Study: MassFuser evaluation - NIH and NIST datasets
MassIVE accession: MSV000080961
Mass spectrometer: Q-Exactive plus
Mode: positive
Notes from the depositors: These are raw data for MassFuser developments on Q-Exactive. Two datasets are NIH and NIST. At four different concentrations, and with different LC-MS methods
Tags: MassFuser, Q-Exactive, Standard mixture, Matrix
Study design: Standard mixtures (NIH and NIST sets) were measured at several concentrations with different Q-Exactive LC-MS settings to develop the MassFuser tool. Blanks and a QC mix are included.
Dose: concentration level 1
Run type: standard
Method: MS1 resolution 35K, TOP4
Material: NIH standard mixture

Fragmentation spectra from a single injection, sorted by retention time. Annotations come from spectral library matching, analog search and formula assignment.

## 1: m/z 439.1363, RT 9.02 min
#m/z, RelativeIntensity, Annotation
55.0548, 4, C4H7+
83.0493, 16, C5H7O+
84.0526, 1, 
167.1069, 1, 
185.1175, 3, C10H17O3+
193.0837, 3, C9H14NaO3+
207.0994, 10, C10H16NaO3+
208.1047, 1, 
238.9953, 22, 
239.9996, 1, 
254.0186, 27, C12H7NaO5+•
255.0263, 18, C12H8NaO5+
256.0298, 1, 
257.0053, 1, 
273.0369, 1, 
321.0728, 1, 
339.0845, 9, C17H16NaO6+
340.0886, 1, 
439.1369, 100, C22H24NaO8+ (precursor)
-> The ion is C22H24NaO8+. Likely class: Coumarins and derivatives.

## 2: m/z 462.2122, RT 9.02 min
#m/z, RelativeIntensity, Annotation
55.0548, 6, C4H7+
83.0493, 31, C5H7O+
167.1069, 15, C10H15O2+
175.0394, 1, 
185.1177, 1, 
203.0342, 1, 
215.0343, 2, 
216.0421, 2, 
229.0500, 2, 
231.0291, 100, C12H7O5+
232.0323, 7, 
233.0447, 14, C12H9O5+
257.0807, 2, 
271.0966, 1, 
299.0910, 20, C17H15O5+
300.0945, 2, 
317.1019, 5, C17H17O6+
399.1445, 8, C22H23O7+ (C2H9NO lost)
-> Ion C24H32NO8+, likely [M+NH4]+ of C24H28O8; structure open. Likely class: Coumarins and derivatives.
Ranked candidates for C24H28O8 [M+NH4]+: 20% CC=C(C)C(=O)OC(COc1c2occc2c(OC)c2ccc(=O)oc12)C(C)(C)OCC (in silico) | 80% something else

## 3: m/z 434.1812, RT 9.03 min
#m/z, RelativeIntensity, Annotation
55.0548, 7, C4H7+ (*C(C)=CC)
83.0494, 29, C5H7O+ (*C(=O)C(C)=CC)
167.1069, 10, C10H15O2+
175.0390, 1, 
203.0339, 1, 
215.0339, 1, C12H7O4+ (*c1c2occc2c(OC)c2ccc(=O)oc12)
216.0419, 2, 
229.0498, 2, C13H9O4+
231.0291, 100, C12H7O5+ (*Oc1c2occc2c(OC)c2ccc(=O)oc12)
232.0324, 7, 
233.0446, 11, C12H9O5+ (*Oc1c2occc2c(OC)c2ccc(=O)oc12)
257.0808, 2, C15H13O4+
271.0961, 1, C16H15O4+
299.0910, 15, C17H15O5+
300.0945, 1, 
317.1020, 3, 
399.1443, 4, 
-> [M+NH4]+ of [3-hydroxy-1-(4-methoxy-7-oxofuro[3,2-g]chromen-9-yl)oxy-3-methylbutan-2-yl] (E)-2-methylbut-2-enoate (C22H24O8); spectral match. CC=C(C)C(=O)OC(COc1c2occc2c(OC)c2ccc(=O)oc12)C(C)(C)O Stereochemistry is not determined.

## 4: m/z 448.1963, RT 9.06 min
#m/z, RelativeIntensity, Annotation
55.0548, 7, C4H7+
83.0493, 27, C5H7O+
167.1069, 12, C10H15O2+
175.0397, 1, C10H7O3+
215.0338, 1, C12H7O4+
216.0421, 1, 
229.0494, 3, C13H9O4+
231.0291, 100, C12H7O5+
232.0324, 7, 
233.0449, 11, C12H9O5+
234.0480, 1, 
257.0806, 1, C15H13O4+
271.0963, 1, C16H15O4+
299.0909, 19, C17H15O5+
300.0943, 2, 
317.1025, 4, C17H17O6+
399.1441, 7, C22H23O7+ (CH7NO lost)
-> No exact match. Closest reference: [3-hydroxy-1-(4-methoxy-7-oxofuro[3,2-g]chromen-9-yl)oxy-3-methylbutan-2-yl] (E)-2-methylbut-2-enoate, CC=C(C)C(=O)OC(COc1c2occc2c(OC)c2ccc(=O)oc12)C(C)(C)O ([M+NH4]+ 434.1809), shifted by +14.0157 (+CH2). 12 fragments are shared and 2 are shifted. So [M+NH4]+ of C23H26O8. Reads as one more CH2 (methylated form or homolog). Treat the relationship as a lead only.

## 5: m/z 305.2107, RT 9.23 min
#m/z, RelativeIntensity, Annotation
79.0544, 8, C6H7+
81.0701, 22, C6H9+
93.0699, 12, C7H9+
95.0856, 13, C7H11+
105.0699, 16, C8H9+
107.0856, 39, C8H11+
109.1013, 9, C8H13+
119.0856, 9, C9H11+
121.1013, 15, C9H13+
131.0856, 13, C10H11+
133.1014, 10, C10H13+
135.1169, 12, C10H15+
145.1013, 23, C11H13+
147.1170, 25, C11H15+
149.1327, 10, C11H17+
159.1171, 32, C12H15+
161.1327, 14, C12H17+
171.1169, 9, C13H15+
173.1326, 13, C13H17+
175.1483, 15, C13H19+
185.1324, 8, C14H17+
191.1068, 13, C12H15O2+
201.1640, 45, C15H21+
203.1797, 100, 
204.1825, 9, 
209.1328, 10, 
213.1275, 9, 
225.1641, 10, C17H21+ (C2H8O3 lost)
227.1797, 50, C17H23+ (C2H6O3 lost)
241.1950, 9, 
245.1901, 14, C17H25O+ (C2H4O2 lost)
251.1797, 17, C19H23+ (3 H2O lost)
269.1899, 20, C19H25O+ (2 H2O lost)
287.2003, 98, C19H27O2+ (H2O lost)
288.2038, 13, 
305.2107, 12, C19H29O3+ (precursor)
-> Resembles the [M+H]+ spectrum of 4-hydroxy-6-[2-(2-methyl-1,2,4a,5,6,7,8,8a-octahydronaphthalen-1-yl)ethyl]oxan-2-one (CC1C=CC2CCCCC2C1CCC1CC(O)CC(=O)O1, m/z 293.2111); the precursor differs by +C. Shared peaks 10, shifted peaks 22. Ion C19H29O3+, neutral C19H28O3. The formula is firmer than the structure.

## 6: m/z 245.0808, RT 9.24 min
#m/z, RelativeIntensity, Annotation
59.0495, 3, C3H7O+
81.0702, 1, 
84.9598, 1, 
113.0600, 1, 
131.0490, 1, C9H7O+
137.1595, 1, 
162.9735, 1, 
175.0390, 11, C10H7O3+ (C4H6O lost)
176.0417, 1, 
176.9724, 1, 
180.9837, 3, 
187.0391, 4, C11H7O3+ (C3H6O lost)
189.0183, 1, 
199.0765, 1, C13H11O2+ (CH2O2 lost)
199.1472, 1, 
201.1636, 1, 
203.0333, 1, 
203.0706, 18, C12H11O3+ (C2H2O lost)
204.0741, 2, 
217.0875, 1, 
218.9113, 1, 
227.1789, 3, 
230.0583, 1, 
245.0808, 100, C14H13O4+ (precursor)
-> The ion is C14H13O4+. Likely class: Coumarins and derivatives. Possibly formed in the source.

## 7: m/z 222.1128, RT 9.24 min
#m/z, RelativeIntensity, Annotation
58.0656, 49, C3H8N+
59.0736, 2, 
60.0813, 2, 
84.9603, 2, 
90.9767, 5, 
91.0544, 15, C7H7+
111.9684, 3, 
119.0495, 47, C8H7O+
132.0963, 2, 
133.9264, 2, 
134.8883, 3, 
135.0445, 13, C8H7O2+ (C4H9NO lost)
139.9639, 3, 
163.0394, 19, C9H7O3+ (C3H9N lost)
163.0756, 5, C10H11O2+ (C2H5NO lost)
166.0277, 6, 
176.9809, 6, 
178.1228, 47, C11H16NO+ (CO2 lost)
196.9152, 2, 
199.9970, 4, 
222.1129, 100, C12H16NO3+ (precursor)
-> The ion is C12H16NO3+.
Ranked candidates for C12H16NO3 [M]+: 9% C[N+](C)(C)CC(=O)c1ccc(C(=O)O)cc1 (in silico) | 7% C[N+](C)(C)C(C(=O)O)C(=O)c1ccccc1 (in silico) | 84% something else

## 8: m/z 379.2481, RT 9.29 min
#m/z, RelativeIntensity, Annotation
81.0701, 17, C6H9+
93.0699, 10, C7H9+
95.0856, 23, C7H11+
97.0649, 9, C6H9O+
99.0805, 14, C6H11O+
107.0856, 20, C8H11+
109.1012, 20, C8H13+
119.0856, 14, C9H11+
121.0649, 16, C8H9O+
121.1012, 14, C9H13+
123.1169, 15, C9H15+
133.1012, 9, C10H13+
135.0805, 21, C9H11O+
145.1013, 15, C11H13+
147.0805, 11, C10H11O+
147.1170, 10, C11H15+
149.0962, 11, C10H13O+
157.1014, 10, C12H13+
159.1169, 23, C12H15+
161.0963, 16, C11H13O+
161.1326, 12, C12H17+
173.1326, 15, C13H17+
175.1119, 25, C12H15O+
185.1326, 17, C14H17+
189.1274, 12, C13H17O+
199.1481, 13, C15H19+
203.1432, 22, C14H19O+
241.1950, 13, C18H25+
255.2106, 15, C19H27+
259.2054, 15, C18H27O+
283.2054, 30, C20H27O+ (C2H8O4 lost)
301.2157, 100, C20H29O2+ (C2H6O3 lost)
302.2191, 14, 
319.2267, 19, C20H31O3+ (C2H4O2 lost)
361.2376, 29, C22H33O4+ (H2O lost)
379.2482, 23, C22H35O5+ (precursor)
-> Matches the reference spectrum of 5-[5-(acetyloxymethyl)-1,2,4a-trimethyl-7-oxo-3,4,8,8a-tetrahydro-2H-naphthalen-1-yl]-3-methylpentanoic acid. Formula C22H34O5, ion [M+H]+, structure CC(=O)OCC1=CC(=O)CC2C1(C)CCC(C)C2(C)CCC(C)CC(=O)O. Stereochemistry is not determined. Belongs to Prenol lipids.

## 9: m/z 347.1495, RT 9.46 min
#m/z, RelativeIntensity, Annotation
57.0704, 42, C4H9+
59.0497, 7, C3H7O+
80.9482, 9, 
84.9600, 15, 
85.0650, 27, C5H9O+
117.0703, 2, 
175.0394, 17, C10H7O3+
187.0391, 39, C11H7O3+
189.0193, 4, 
191.0343, 8, C10H7O4+
199.0385, 2, 
199.0758, 8, C13H11O2+
203.0348, 4, C11H7O4+
203.0704, 12, C12H11O3+
215.0713, 2, 
217.0872, 7, C13H13O3+
227.0707, 84, C14H11O3+
228.0743, 7, 
245.0809, 100, C14H13O4+
246.0840, 8, 
329.1386, 3, 
-> The ion is C19H23O6+. Likely class: Coumarins and derivatives.

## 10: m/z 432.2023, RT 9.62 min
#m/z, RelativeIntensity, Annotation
67.0549, 5, C5H7+
69.0341, 6, C4H5O+
83.0494, 2, 
85.0649, 13, C5H9O+
89.0597, 1, 
97.9190, 1, 
107.0856, 8, C8H11+
111.0443, 2, 
112.0672, 1, 
119.0858, 96, C9H11+
120.0894, 3, 
129.0553, 3, 
133.0653, 2, 
133.0856, 2, 
135.0806, 37, C9H11O+
147.0655, 1, 
159.1172, 2, 
163.0392, 3, 
171.0812, 1, 
185.8135, 1, 
199.0758, 2, 
201.0187, 9, 
201.1651, 2, 
203.0341, 100, C11H7O4+
204.0377, 5, 
227.0715, 2, 
241.0862, 6, C15H13O3+
269.0808, 35, C16H13O4+
287.0917, 29, C16H15O5+
415.2099, 2, 
-> Ion C23H30NO7+, likely [M+NH4]+ of C23H26O7; structure open. Likely class: Coumarins and derivatives.

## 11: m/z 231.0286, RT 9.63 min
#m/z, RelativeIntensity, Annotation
91.0543, 4, 
119.0496, 2, 
145.0282, 2, 
147.0443, 4, C9H7O2+ (C3O3 lost)
160.0160, 3, 
165.0187, 1, 
175.0393, 62, C10H7O3+ (C2O2 lost)
176.0429, 3, 
188.0105, 9, 
203.0341, 38, C11H7O4+ (CO lost)
204.0381, 1, 
231.0293, 100, C12H7O5+ (precursor)
-> The ion is C12H7O5+.

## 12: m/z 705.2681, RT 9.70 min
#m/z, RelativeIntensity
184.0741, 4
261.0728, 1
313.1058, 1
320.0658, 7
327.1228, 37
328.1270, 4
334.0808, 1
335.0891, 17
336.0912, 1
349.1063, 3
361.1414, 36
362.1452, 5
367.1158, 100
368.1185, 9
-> No annotation.
